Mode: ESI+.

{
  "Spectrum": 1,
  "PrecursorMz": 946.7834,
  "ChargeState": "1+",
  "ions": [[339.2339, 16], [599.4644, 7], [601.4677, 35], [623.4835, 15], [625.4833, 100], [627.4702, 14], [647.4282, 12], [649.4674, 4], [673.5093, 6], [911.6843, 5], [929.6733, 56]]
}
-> Composition C61H104NO6+; not identified further. Observed at 1616 s.
Peak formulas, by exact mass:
  625.4833 = C40H65O5+
  601.4677 = C37H63NO5+•
  599.4644 = C38H63O5+

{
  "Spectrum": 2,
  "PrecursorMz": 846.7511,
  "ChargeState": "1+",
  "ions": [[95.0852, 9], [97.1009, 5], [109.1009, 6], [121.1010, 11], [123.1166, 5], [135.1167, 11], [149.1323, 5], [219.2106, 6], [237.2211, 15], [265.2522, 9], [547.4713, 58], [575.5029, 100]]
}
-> [M+NH4]+ of TG 50:3, C53H96O6 (rule-based lipid annotation). Observed at 1623 s.
Peak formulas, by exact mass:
  575.5029 = C37H67O4+
  547.4713 = C35H63O4+
  265.2522 = C18H33O+
  237.2211 = C16H29O+
  219.2106 = C16H27+
  149.1323 = C11H17+
  135.1167 = C10H15+
  123.1166 = C9H15+
  121.1010 = C9H13+
  109.1009 = C8H13+
  97.1009 = C7H13+
  95.0852 = C7H11+

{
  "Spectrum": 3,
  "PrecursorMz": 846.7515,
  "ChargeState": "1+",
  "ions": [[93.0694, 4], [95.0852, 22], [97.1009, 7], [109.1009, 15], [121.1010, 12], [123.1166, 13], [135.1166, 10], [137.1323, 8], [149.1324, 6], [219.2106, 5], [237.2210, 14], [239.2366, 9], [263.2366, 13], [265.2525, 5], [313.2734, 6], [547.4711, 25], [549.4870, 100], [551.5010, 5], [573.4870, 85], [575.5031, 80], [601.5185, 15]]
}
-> Lipid: TG 50:3 (C53H96O6, [M+NH4]+). Only the total of carbons and double bonds is known. Observed at 1633 s.
Peak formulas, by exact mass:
  601.5185 = C39H69O4+
  575.5031 = C37H67O4+
  573.4870 = C37H65O4+
  551.5010 = C35H67O4+
  549.4870 = C35H65O4+
  547.4711 = C35H63O4+
  313.2734 = C19H37O3+
  265.2525 = C18H33O+
  263.2366 = C18H31O+
  239.2366 = C16H31O+
  237.2210 = C16H29O+
  219.2106 = C16H27+
  149.1324 = C11H17+
  137.1323 = C10H17+
  135.1166 = C10H15+
  123.1166 = C9H15+
  121.1010 = C9H13+
  109.1009 = C8H13+
  97.1009 = C7H13+
  95.0852 = C7H11+
  93.0694 = C7H9+

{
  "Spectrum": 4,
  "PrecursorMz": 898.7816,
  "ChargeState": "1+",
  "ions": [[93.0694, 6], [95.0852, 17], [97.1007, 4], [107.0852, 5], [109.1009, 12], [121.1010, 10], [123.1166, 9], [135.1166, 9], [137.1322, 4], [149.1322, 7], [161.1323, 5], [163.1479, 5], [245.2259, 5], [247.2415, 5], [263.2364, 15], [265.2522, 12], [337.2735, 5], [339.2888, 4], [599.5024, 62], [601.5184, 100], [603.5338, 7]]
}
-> [M+NH4]+ of TG 54:5, C57H100O6 (rule-based lipid annotation). Observed at 1633 s.
Peak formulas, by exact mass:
  603.5338 = C39H71O4+
  601.5184 = C39H69O4+
  599.5024 = C39H67O4+
  339.2888 = C21H39O3+
  337.2735 = C21H37O3+
  265.2522 = C18H33O+
  263.2364 = C18H31O+
  247.2415 = C18H31+
  245.2259 = C18H29+
  163.1479 = C12H19+
  161.1323 = C12H17+
  149.1322 = C11H17+
  137.1322 = C10H17+
  135.1166 = C10H15+
  123.1166 = C9H15+
  121.1010 = C9H13+
  109.1009 = C8H13+
  107.0852 = C8H11+
  97.1007 = C7H13+
  95.0852 = C7H11+
  93.0694 = C7H9+

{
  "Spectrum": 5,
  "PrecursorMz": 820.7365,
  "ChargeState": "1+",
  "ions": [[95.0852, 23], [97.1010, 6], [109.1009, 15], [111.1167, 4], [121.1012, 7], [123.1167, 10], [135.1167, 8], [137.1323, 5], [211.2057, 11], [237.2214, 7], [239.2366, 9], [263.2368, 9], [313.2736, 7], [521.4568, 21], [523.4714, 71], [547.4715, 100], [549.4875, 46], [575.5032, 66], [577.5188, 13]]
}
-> triacylglycerol; TG 48:2; C51H94O6; [M+NH4]+. Observed at 1634 s.
Peak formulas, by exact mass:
  577.5188 = C37H69O4+
  575.5032 = C37H67O4+
  549.4875 = C35H65O4+
  547.4715 = C35H63O4+
  523.4714 = C33H63O4+
  521.4568 = C33H61O4+
  313.2736 = C19H37O3+
  263.2368 = C18H31O+
  239.2366 = C16H31O+
  237.2214 = C16H29O+
  211.2057 = C14H27O+
  137.1323 = C10H17+
  135.1167 = C10H15+
  123.1167 = C9H15+
  121.1012 = C9H13+
  111.1167 = C8H15+
  109.1009 = C8H13+
  97.1010 = C7H13+
  95.0852 = C7H11+

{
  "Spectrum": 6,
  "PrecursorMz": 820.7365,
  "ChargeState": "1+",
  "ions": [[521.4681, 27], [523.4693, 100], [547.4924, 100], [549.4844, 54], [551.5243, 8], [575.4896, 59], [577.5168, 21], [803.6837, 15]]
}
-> Composition C51H98NO6+; not identified further. Likely class: Glycerolipids. Observed at 1634 s.
Peak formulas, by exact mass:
  577.5168 = C37H69O4+
  575.4896 = C36H65NO4+•
  547.4924 = C32H67O6+
  523.4693 = C33H63O4+

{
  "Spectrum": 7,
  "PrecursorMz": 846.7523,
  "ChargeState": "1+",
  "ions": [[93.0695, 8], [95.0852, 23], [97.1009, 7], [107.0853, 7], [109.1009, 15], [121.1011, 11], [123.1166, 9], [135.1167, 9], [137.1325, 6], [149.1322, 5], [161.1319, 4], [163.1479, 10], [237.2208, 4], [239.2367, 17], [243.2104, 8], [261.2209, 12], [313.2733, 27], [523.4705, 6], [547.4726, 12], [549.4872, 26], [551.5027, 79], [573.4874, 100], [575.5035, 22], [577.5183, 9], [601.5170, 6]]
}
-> [M+NH4]+ of TG 50:3, C53H96O6 (rule-based lipid annotation). Sum composition; the individual chains are not resolved. Observed at 1644 s.
Peak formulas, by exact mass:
  601.5170 = C39H69O4+
  577.5183 = C37H69O4+
  575.5035 = C37H67O4+
  573.4874 = C37H65O4+
  551.5027 = C35H67O4+
  549.4872 = C35H65O4+
  547.4726 = C35H63O4+
  523.4705 = C33H63O4+
  313.2733 = C19H37O3+
  261.2209 = C18H29O+
  243.2104 = C18H27+
  239.2367 = C16H31O+
  237.2208 = C16H29O+
  163.1479 = C12H19+
  161.1319 = C12H17+
  149.1322 = C11H17+
  137.1325 = C10H17+
  135.1167 = C10H15+
  123.1166 = C9H15+
  121.1011 = C9H13+
  109.1009 = C8H13+
  107.0853 = C8H11+
  97.1009 = C7H13+
  95.0852 = C7H11+
  93.0695 = C7H9+

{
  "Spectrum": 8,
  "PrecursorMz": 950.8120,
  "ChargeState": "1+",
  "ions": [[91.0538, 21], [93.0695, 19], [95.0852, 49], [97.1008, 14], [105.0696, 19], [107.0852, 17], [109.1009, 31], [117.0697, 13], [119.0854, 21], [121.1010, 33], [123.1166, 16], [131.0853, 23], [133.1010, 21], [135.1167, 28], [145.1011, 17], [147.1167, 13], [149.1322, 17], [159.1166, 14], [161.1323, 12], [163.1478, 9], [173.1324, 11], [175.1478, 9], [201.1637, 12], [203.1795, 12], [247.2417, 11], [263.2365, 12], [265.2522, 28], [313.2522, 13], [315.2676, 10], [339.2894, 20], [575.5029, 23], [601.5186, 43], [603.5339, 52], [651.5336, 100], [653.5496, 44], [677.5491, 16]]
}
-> [M+NH4]+ of TG 58:7, C61H104O6 (rule-based lipid annotation). Observed at 1647 s.
Peak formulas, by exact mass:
  677.5491 = C45H73O4+
  653.5496 = C43H73O4+
  651.5336 = C43H71O4+
  603.5339 = C39H71O4+
  601.5186 = C39H69O4+
  575.5029 = C37H67O4+
  339.2894 = C21H39O3+
  315.2676 = C22H35O+
  313.2522 = C22H33O+
  265.2522 = C18H33O+
  263.2365 = C18H31O+
  247.2417 = C18H31+
  203.1795 = C15H23+
  201.1637 = C15H21+
  175.1478 = C13H19+
  173.1324 = C13H17+
  163.1478 = C12H19+
  161.1323 = C12H17+
  159.1166 = C12H15+
  149.1322 = C11H17+
  147.1167 = C11H15+
  145.1011 = C11H13+
  135.1167 = C10H15+
  133.1010 = C10H13+
  131.0853 = C10H11+
  123.1166 = C9H15+
  121.1010 = C9H13+
  119.0854 = C9H11+
  117.0697 = C9H9+
  109.1009 = C8H13+
  107.0852 = C8H11+
  105.0696 = C8H9+
  97.1008 = C7H13+
  95.0852 = C7H11+
  93.0695 = C7H9+
  91.0538 = C7H7+

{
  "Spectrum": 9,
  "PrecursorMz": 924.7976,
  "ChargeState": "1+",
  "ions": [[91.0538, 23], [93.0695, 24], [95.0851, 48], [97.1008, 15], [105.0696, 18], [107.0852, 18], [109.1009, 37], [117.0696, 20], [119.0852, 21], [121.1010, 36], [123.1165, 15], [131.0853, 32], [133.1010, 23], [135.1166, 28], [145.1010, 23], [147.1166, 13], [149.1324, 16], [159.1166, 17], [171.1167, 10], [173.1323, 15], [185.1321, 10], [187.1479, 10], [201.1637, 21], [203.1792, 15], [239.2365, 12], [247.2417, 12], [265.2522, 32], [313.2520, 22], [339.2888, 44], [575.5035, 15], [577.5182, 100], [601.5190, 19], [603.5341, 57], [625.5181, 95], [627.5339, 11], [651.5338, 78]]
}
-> Level 3: TG 56:6 | C59H102O6 | [M+NH4]+. Observed at 1648 s.
Peak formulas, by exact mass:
  651.5338 = C43H71O4+
  627.5339 = C41H71O4+
  625.5181 = C41H69O4+
  603.5341 = C39H71O4+
  601.5190 = C39H69O4+
  577.5182 = C37H69O4+
  575.5035 = C37H67O4+
  339.2888 = C21H39O3+
  313.2520 = C22H33O+
  265.2522 = C18H33O+
  247.2417 = C18H31+
  239.2365 = C16H31O+
  203.1792 = C15H23+
  201.1637 = C15H21+
  187.1479 = C14H19+
  185.1321 = C14H17+
  173.1323 = C13H17+
  171.1167 = C13H15+
  159.1166 = C12H15+
  149.1324 = C11H17+
  147.1166 = C11H15+
  145.1010 = C11H13+
  135.1166 = C10H15+
  133.1010 = C10H13+
  131.0853 = C10H11+
  123.1165 = C9H15+
  121.1010 = C9H13+
  119.0852 = C9H11+
  117.0696 = C9H9+
  109.1009 = C8H13+
  107.0852 = C8H11+
  105.0696 = C8H9+
  97.1008 = C7H13+
  95.0851 = C7H11+
  93.0695 = C7H9+
  91.0538 = C7H7+

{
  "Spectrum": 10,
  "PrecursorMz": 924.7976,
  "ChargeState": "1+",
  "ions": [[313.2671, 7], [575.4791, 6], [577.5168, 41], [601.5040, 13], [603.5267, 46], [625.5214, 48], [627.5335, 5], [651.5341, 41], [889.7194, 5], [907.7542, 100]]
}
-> Lipid: TG 56:6 (C59H102O6, [M+NH4]+). Only the total of carbons and double bonds is known. Observed at 1648 s.
Peak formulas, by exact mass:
  651.5341 = C43H71O4+
  627.5335 = C41H71O4+
  601.5040 = C38H67NO4+•
  577.5168 = C37H69O4+

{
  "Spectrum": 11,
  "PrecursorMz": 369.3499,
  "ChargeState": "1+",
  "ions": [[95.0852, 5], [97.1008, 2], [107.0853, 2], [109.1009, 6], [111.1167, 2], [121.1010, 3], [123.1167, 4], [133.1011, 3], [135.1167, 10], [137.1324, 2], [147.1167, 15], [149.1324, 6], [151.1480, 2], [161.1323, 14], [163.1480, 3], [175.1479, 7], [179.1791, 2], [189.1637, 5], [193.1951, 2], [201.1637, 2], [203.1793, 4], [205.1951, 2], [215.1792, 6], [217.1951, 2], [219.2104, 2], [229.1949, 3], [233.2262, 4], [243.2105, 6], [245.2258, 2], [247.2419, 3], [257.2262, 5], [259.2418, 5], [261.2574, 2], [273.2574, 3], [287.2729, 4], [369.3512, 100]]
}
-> Composition C27H45+; not identified further. Likely class: Steroids and steroid derivatives. Observed at 1649 s.
Peak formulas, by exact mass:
  369.3512 = C27H45+ (precursor)
  287.2729 = C21H35+ loss of C6H10
  273.2574 = C20H33+ loss of C7H12
  261.2574 = C19H33+
  259.2418 = C19H31+
  257.2262 = C19H29+
  247.2419 = C18H31+
  245.2258 = C18H29+
  243.2105 = C18H27+
  233.2262 = C17H29+
  229.1949 = C17H25+
  219.2104 = C16H27+
  217.1951 = C16H25+
  215.1792 = C16H23+
  205.1951 = C15H25+
  203.1793 = C15H23+
  201.1637 = C15H21+
  193.1951 = C14H25+
  189.1637 = C14H21+
  179.1791 = C13H23+
  175.1479 = C13H19+
  163.1480 = C12H19+
  161.1323 = C12H17+
  151.1480 = C11H19+
  149.1324 = C11H17+
  147.1167 = C11H15+
  137.1324 = C10H17+
  135.1167 = C10H15+
  133.1011 = C10H13+
  123.1167 = C9H15+
  121.1010 = C9H13+
  111.1167 = C8H15+
  109.1009 = C8H13+
  107.0853 = C8H11+
  97.1008 = C7H13+
  95.0852 = C7H11+

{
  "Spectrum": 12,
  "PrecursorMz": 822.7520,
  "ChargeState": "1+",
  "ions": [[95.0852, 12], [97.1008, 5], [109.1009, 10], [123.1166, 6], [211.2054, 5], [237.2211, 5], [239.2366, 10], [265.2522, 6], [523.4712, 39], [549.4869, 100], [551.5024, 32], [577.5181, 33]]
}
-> [M+NH4]+ of TG 48:1, C51H96O6 (rule-based lipid annotation). Observed at 1654 s.
Peak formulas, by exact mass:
  577.5181 = C37H69O4+
  551.5024 = C35H67O4+
  549.4869 = C35H65O4+
  523.4712 = C33H63O4+
  265.2522 = C18H33O+
  239.2366 = C16H31O+
  237.2211 = C16H29O+
  211.2054 = C14H27O+
  123.1166 = C9H15+
  109.1009 = C8H13+
  97.1008 = C7H13+
  95.0852 = C7H11+

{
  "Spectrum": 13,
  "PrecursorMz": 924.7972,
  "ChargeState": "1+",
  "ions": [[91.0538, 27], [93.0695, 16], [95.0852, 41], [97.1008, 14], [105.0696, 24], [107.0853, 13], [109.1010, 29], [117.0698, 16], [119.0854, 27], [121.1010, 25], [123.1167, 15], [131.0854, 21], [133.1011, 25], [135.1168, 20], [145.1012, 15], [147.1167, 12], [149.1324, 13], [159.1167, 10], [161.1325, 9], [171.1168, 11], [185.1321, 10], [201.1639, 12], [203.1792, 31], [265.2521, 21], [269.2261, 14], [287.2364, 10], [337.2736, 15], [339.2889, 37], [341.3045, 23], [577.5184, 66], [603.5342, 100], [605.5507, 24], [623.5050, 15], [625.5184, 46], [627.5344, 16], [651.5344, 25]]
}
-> Level 3: TG 56:6 | C59H102O6 | [M+NH4]+. Observed at 1657 s.
Peak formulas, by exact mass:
  651.5344 = C43H71O4+
  627.5344 = C41H71O4+
  625.5184 = C41H69O4+
  605.5507 = C39H73O4+
  603.5342 = C39H71O4+
  577.5184 = C37H69O4+
  341.3045 = C21H41O3+
  339.2889 = C21H39O3+
  337.2736 = C21H37O3+
  287.2364 = C20H31O+
  269.2261 = C20H29+
  265.2521 = C18H33O+
  203.1792 = C15H23+
  201.1639 = C15H21+
  185.1321 = C14H17+
  171.1168 = C13H15+
  161.1325 = C12H17+
  159.1167 = C12H15+
  149.1324 = C11H17+
  147.1167 = C11H15+
  145.1012 = C11H13+
  135.1168 = C10H15+
  133.1011 = C10H13+
  131.0854 = C10H11+
  123.1167 = C9H15+
  121.1010 = C9H13+
  119.0854 = C9H11+
  117.0698 = C9H9+
  109.1010 = C8H13+
  107.0853 = C8H11+
  105.0696 = C8H9+
  97.1008 = C7H13+
  95.0852 = C7H11+
  93.0695 = C7H9+
  91.0538 = C7H7+

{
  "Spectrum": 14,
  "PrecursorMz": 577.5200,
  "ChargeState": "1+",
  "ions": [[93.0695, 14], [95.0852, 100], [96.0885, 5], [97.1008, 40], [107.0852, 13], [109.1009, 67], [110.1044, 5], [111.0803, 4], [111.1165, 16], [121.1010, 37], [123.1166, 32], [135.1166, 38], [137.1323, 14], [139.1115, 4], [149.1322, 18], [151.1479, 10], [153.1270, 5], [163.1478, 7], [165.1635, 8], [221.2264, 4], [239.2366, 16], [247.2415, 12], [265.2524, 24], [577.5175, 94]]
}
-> Composition C37H69O4+; not identified further. Observed at 1661 s.
Peak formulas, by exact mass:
  577.5175 = C37H69O4+ (precursor)
  265.2524 = C18H33O+
  247.2415 = C18H31+
  239.2366 = C16H31O+
  221.2264 = C16H29+
  165.1635 = C12H21+
  163.1478 = C12H19+
  153.1270 = C10H17O+
  151.1479 = C11H19+
  149.1322 = C11H17+
  139.1115 = C9H15O+
  137.1323 = C10H17+
  135.1166 = C10H15+
  123.1166 = C9H15+
  121.1010 = C9H13+
  111.1165 = C8H15+
  111.0803 = C7H11O+
  109.1009 = C8H13+
  107.0852 = C8H11+
  97.1008 = C7H13+
  95.0852 = C7H11+
  93.0695 = C7H9+

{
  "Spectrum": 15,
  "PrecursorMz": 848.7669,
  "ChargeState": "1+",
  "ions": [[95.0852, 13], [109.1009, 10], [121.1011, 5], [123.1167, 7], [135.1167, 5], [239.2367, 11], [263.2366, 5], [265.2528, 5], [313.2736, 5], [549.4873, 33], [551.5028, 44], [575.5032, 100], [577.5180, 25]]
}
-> triacylglycerol; TG 50:2; C53H98O6; [M+NH4]+. Sum composition; the individual chains are not resolved. Observed at 1662 s.
Peak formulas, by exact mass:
  577.5180 = C37H69O4+
  575.5032 = C37H67O4+
  551.5028 = C35H67O4+
  549.4873 = C35H65O4+
  313.2736 = C19H37O3+
  265.2528 = C18H33O+
  263.2366 = C18H31O+
  239.2367 = C16H31O+
  135.1167 = C10H15+
  123.1167 = C9H15+
  121.1011 = C9H13+
  109.1009 = C8H13+
  95.0852 = C7H11+

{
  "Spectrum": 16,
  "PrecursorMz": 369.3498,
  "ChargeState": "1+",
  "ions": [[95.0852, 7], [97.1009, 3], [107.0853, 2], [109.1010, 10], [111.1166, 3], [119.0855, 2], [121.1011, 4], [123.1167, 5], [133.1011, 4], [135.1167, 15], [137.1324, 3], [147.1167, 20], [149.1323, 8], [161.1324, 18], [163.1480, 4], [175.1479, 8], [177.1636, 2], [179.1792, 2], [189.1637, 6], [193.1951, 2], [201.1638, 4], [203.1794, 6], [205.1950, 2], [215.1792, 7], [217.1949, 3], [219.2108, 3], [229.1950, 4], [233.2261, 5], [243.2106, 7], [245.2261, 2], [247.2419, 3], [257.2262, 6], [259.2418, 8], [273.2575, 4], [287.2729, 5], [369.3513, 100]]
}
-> Composition C27H45+; not identified further. Observed at 1663 s.
Peak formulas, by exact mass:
  369.3513 = C27H45+ (precursor)
  287.2729 = C21H35+ loss of C6H10
  273.2575 = C20H33+ loss of C7H12
  259.2418 = C19H31+
  257.2262 = C19H29+
  247.2419 = C18H31+
  245.2261 = C18H29+
  243.2106 = C18H27+
  233.2261 = C17H29+
  229.1950 = C17H25+
  219.2108 = C16H27+
  217.1949 = C16H25+
  215.1792 = C16H23+
  205.1950 = C15H25+
  203.1794 = C15H23+
  201.1638 = C15H21+
  193.1951 = C14H25+
  189.1637 = C14H21+
  179.1792 = C13H23+
  177.1636 = C13H21+
  175.1479 = C13H19+
  163.1480 = C12H19+
  161.1324 = C12H17+
  149.1323 = C11H17+
  147.1167 = C11H15+
  137.1324 = C10H17+
  135.1167 = C10H15+
  133.1011 = C10H13+
  123.1167 = C9H15+
  121.1011 = C9H13+
  119.0855 = C9H11+
  111.1166 = C8H15+
  109.1010 = C8H13+
  107.0853 = C8H11+
  97.1009 = C7H13+
  95.0852 = C7H11+

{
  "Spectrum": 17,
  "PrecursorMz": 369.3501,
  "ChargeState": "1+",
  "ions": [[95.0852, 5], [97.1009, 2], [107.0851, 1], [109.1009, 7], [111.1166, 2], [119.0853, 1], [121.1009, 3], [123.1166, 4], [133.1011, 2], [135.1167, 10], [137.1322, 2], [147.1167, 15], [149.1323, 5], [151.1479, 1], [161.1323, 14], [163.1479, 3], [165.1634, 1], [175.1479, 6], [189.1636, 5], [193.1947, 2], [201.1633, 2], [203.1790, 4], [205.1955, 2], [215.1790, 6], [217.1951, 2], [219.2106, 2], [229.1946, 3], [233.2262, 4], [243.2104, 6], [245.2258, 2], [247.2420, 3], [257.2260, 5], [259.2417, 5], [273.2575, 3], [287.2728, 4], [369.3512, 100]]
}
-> Composition C27H45+; not identified further. Likely class: Steroids and steroid derivatives. Observed at 1670 s.
Peak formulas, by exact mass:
  369.3512 = C27H45+ (precursor)
  287.2728 = C21H35+ loss of C6H10
  273.2575 = C20H33+ loss of C7H12
  259.2417 = C19H31+
  257.2260 = C19H29+
  247.2420 = C18H31+
  245.2258 = C18H29+
  243.2104 = C18H27+
  233.2262 = C17H29+
  229.1946 = C17H25+
  219.2106 = C16H27+
  217.1951 = C16H25+
  215.1790 = C16H23+
  205.1955 = C15H25+
  203.1790 = C15H23+
  201.1633 = C15H21+
  193.1947 = C14H25+
  189.1636 = C14H21+
  175.1479 = C13H19+
  165.1634 = C12H21+
  163.1479 = C12H19+
  161.1323 = C12H17+
  151.1479 = C11H19+
  149.1323 = C11H17+
  147.1167 = C11H15+
  137.1322 = C10H17+
  135.1167 = C10H15+
  133.1011 = C10H13+
  123.1166 = C9H15+
  121.1009 = C9H13+
  119.0853 = C9H11+
  111.1166 = C8H15+
  109.1009 = C8H13+
  107.0851 = C8H11+
  97.1009 = C7H13+
  95.0852 = C7H11+

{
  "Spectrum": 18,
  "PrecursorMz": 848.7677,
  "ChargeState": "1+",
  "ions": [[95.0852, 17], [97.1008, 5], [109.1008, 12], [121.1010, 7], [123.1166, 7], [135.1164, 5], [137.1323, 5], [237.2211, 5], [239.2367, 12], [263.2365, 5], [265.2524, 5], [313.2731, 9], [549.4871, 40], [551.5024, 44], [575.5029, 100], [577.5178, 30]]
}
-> [M+NH4]+ of TG 50:2, C53H98O6 (rule-based lipid annotation). Only the total of carbons and double bonds is known. Observed at 1671 s.
Peak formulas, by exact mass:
  577.5178 = C37H69O4+
  575.5029 = C37H67O4+
  551.5024 = C35H67O4+
  549.4871 = C35H65O4+
  313.2731 = C19H37O3+
  265.2524 = C18H33O+
  263.2365 = C18H31O+
  239.2367 = C16H31O+
  237.2211 = C16H29O+
  137.1323 = C10H17+
  135.1164 = C10H15+
  123.1166 = C9H15+
  121.1010 = C9H13+
  109.1008 = C8H13+
  97.1008 = C7H13+
  95.0852 = C7H11+

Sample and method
Sample origin: Homo sapiens
MS platform: LTQ Velos ETD
Preparation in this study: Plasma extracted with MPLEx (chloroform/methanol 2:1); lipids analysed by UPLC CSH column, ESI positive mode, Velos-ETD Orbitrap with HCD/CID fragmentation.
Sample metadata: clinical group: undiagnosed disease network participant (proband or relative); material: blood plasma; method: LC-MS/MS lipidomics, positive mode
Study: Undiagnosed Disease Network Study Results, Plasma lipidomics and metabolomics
